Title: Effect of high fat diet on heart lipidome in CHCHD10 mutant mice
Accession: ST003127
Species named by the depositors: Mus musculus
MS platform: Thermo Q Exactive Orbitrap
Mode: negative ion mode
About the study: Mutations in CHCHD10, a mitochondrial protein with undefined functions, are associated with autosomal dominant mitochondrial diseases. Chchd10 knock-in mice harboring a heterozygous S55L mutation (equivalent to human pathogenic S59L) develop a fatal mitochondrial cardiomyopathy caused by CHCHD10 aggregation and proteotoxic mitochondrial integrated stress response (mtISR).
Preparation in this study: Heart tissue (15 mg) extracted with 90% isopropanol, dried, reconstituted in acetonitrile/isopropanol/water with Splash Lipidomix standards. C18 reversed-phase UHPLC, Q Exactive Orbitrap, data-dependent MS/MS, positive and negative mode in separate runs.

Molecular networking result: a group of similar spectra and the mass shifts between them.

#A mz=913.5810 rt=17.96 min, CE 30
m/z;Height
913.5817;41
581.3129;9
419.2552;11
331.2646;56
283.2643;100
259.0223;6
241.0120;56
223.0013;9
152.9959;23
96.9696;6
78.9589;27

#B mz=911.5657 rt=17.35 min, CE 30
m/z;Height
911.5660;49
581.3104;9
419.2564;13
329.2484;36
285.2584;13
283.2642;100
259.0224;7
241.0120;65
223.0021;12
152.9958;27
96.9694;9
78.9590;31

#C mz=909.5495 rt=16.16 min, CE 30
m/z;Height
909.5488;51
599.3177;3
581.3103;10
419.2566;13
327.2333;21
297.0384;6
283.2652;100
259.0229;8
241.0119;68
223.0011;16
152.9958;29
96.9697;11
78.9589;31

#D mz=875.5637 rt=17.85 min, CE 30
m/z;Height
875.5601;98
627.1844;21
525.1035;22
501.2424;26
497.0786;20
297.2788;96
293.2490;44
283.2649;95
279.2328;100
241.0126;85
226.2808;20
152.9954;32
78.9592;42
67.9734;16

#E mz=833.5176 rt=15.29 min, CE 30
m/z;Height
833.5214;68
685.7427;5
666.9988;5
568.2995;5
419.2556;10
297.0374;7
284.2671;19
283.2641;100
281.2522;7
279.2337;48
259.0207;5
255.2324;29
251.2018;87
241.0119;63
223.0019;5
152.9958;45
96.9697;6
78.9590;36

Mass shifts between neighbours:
C to B: +2.0161, +H2
C to A: +4.0315, +H4
E to A: +80.0634, +C6H8
E to D: +42.0461, +C3H6

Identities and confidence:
B: Main product ions: 329.2484 C22H33O2-, 285.2584 C21H33-, 283.2642 C18H35O2-, 241.0120 C6H10O8P-, 152.9958 C3H6O5P-, 78.9590 O3P-. [M-H]- of PI 18:0_22:5, C49H85O13P (rule-based lipid annotation).
C: Main product ions: 283.2652 C18H35O2-, 241.0119 C6H10O8P-, 78.9589 O3P-. [M-H]- of PI 18:0_22:6, C49H83O13P (rule-based lipid annotation).
A: PI 18:0_22:4, C49H87O13P, [M-H]-; phosphatidylinositol by its class-specific fragments. Chain lengths come from the fragments; sn-positions and double-bond positions are open.
E: Level 3: PI 16:2_18:0 | C43H79O13P | [M-H]-.
D: Peaks explained: 297.2788 C19H37O2-, 283.2649 C18H35O2-, 279.2328 C18H31O2-, 241.0126 C6H10O8P-. Lipid: PI 37:2 (C46H85O13P, [M-H]-).
